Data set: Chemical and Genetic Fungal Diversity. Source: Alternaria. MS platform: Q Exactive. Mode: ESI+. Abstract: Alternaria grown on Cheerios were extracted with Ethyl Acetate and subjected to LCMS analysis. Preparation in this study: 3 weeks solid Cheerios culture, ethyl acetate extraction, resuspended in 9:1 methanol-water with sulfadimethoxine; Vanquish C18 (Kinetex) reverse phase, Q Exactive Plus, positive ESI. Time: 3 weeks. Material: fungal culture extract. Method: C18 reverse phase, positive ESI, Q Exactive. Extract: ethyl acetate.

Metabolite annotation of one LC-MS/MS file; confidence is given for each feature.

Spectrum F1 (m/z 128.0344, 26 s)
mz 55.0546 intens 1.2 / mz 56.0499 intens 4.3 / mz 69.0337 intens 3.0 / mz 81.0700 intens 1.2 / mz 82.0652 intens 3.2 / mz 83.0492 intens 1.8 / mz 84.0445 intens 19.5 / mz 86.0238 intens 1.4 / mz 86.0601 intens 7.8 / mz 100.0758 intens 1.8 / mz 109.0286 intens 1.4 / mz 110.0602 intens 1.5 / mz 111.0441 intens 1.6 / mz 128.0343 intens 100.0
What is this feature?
Ion C5H6NO3+, likely [M+H]+ of C5H5NO3; structure open.
Peak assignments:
128.0343 precursor
86.0238 C3H4NO2+ loss of C2H2O
84.0445 C4H6NO+ loss of CO2
69.0337 C4H5O+ loss of CHNO2
56.0499 C3H6N+ loss of C2O3

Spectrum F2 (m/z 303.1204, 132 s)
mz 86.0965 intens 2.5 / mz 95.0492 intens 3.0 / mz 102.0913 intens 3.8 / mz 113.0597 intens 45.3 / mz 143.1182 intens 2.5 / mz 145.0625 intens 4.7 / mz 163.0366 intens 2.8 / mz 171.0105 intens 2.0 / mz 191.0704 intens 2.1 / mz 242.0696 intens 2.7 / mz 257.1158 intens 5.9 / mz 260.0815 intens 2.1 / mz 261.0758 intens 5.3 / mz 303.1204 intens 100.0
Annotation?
Ion C15H20NaO5+, likely [M+Na]+ of C15H20O5; structure open.
Peak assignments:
303.1204 precursor
257.1158 C14H18NaO3+ loss of CH2O2
191.0704 C11H11O3+
163.0366 C7H8NaO3+
145.0625 C8H10NaO+
113.0597 C6H9O2+
95.0492 C6H7O+

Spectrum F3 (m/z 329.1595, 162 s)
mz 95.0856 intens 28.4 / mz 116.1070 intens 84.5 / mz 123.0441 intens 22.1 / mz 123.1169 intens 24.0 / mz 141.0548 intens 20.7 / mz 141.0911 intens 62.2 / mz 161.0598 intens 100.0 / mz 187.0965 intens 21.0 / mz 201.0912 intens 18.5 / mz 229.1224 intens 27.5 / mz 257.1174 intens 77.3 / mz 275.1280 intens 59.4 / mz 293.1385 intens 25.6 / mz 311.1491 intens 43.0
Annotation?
Ion C16H25O7+, likely [M+H]+ of C16H24O7; structure open.
Peak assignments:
311.1491 C16H23O6+ loss of H2O
293.1385 C16H21O5+ loss of 2 H2O
275.1280 C16H19O4+ loss of 3 H2O
257.1174 C16H17O3+ loss of H8O4
229.1224 C15H17O2+
201.0912 C13H13O2+
187.0965 C9H15O4+
161.0598 C10H9O2+
141.0911 C8H13O2+
141.0548 C7H9O3+
123.1169 C9H15+
123.0441 C7H7O2+
95.0856 C7H11+

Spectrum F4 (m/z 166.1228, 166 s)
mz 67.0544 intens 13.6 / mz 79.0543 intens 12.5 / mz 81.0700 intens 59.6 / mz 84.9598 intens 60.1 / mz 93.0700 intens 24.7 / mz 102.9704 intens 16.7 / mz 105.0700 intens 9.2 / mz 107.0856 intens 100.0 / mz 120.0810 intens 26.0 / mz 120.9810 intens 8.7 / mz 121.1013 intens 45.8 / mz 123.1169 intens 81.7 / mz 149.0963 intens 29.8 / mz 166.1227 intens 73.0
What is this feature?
Ion formula C10H16NO+; adduct and structure open.
Peak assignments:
166.1227 precursor
149.0963 C10H13O+ loss of NH3
123.1169 C9H15+ loss of HNCO
121.1013 C9H13+ loss of CH3NO
120.0810 C8H10N+ loss of C2H6O
107.0856 C8H11+ loss of C2H5NO
105.0700 C8H9+ loss of C2H7NO
93.0700 C7H9+ loss of C3H7NO
81.0700 C6H9+ loss of C4H7NO
79.0543 C6H7+ loss of C4H9NO
67.0544 C5H7+ loss of C5H9NO

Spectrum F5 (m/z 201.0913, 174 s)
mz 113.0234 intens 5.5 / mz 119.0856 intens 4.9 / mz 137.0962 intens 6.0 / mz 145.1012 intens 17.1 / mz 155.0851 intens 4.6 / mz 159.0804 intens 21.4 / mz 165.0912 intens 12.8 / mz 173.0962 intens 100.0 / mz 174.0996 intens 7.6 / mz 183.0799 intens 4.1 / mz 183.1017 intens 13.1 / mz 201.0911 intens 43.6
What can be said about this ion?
Ion formula C13H13O2+; adduct and structure open. This ion alone may not settle the call.
Peak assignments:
201.0911 precursor
183.0799 C13H11O+ loss of H2O
173.0962 C12H13O+ loss of CO
159.0804 C11H11O+ loss of C2H2O
155.0851 C12H11+ loss of CH2O2
145.1012 C11H13+ loss of C2O2
119.0856 C9H11+ loss of C4H2O2

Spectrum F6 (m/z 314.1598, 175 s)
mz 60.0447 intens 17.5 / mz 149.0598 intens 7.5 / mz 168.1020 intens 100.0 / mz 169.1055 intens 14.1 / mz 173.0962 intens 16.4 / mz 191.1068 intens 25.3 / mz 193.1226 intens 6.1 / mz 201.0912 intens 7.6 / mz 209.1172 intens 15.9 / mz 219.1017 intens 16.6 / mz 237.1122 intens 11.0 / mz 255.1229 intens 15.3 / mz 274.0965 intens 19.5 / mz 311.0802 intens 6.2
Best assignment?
Ion formula C15H24NO6+; adduct and structure open.
Peak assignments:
255.1229 C13H19O5+ loss of C2H5NO
237.1122 C13H17O4+ loss of C2H7NO2
219.1017 C13H15O3+ loss of C2H9NO3
209.1172 C12H17O3+
201.0912 C13H13O2+
193.1226 C12H17O2+
191.1068 C12H15O2+
173.0962 C12H13O+
168.1020 C9H14NO2+
149.0598 C9H9O2+

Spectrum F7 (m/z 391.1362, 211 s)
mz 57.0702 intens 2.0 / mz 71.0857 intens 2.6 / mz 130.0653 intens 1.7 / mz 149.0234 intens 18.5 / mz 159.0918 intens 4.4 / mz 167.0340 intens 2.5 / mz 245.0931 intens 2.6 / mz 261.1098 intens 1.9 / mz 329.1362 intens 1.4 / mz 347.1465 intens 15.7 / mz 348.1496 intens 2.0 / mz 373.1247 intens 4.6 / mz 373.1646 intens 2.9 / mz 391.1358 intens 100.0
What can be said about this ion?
Ion C18H24NaO8+, likely [M+Na]+ of C18H24O8; structure open.
Peak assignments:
391.1358 precursor
373.1247 C18H22NaO7+ loss of H2O
347.1465 C17H24NaO6+ loss of CO2
329.1362 C17H22NaO5+ loss of CH2O3
261.1098 C13H18NaO4+
167.0340 C8H7O4+
149.0234 C8H5O3+
71.0857 C5H11+
57.0702 C4H9+

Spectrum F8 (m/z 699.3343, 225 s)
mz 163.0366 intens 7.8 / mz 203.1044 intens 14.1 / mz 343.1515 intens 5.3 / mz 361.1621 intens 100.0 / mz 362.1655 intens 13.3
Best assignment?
Ion C36H52NaO12+, likely [2M+Na]+ of C18H26O6; structure open. This ion alone may not settle the call.
Peak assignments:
361.1621 C18H26NaO6+
343.1515 C18H24NaO5+
203.1044 C11H16NaO2+
163.0366 C7H8NaO3+
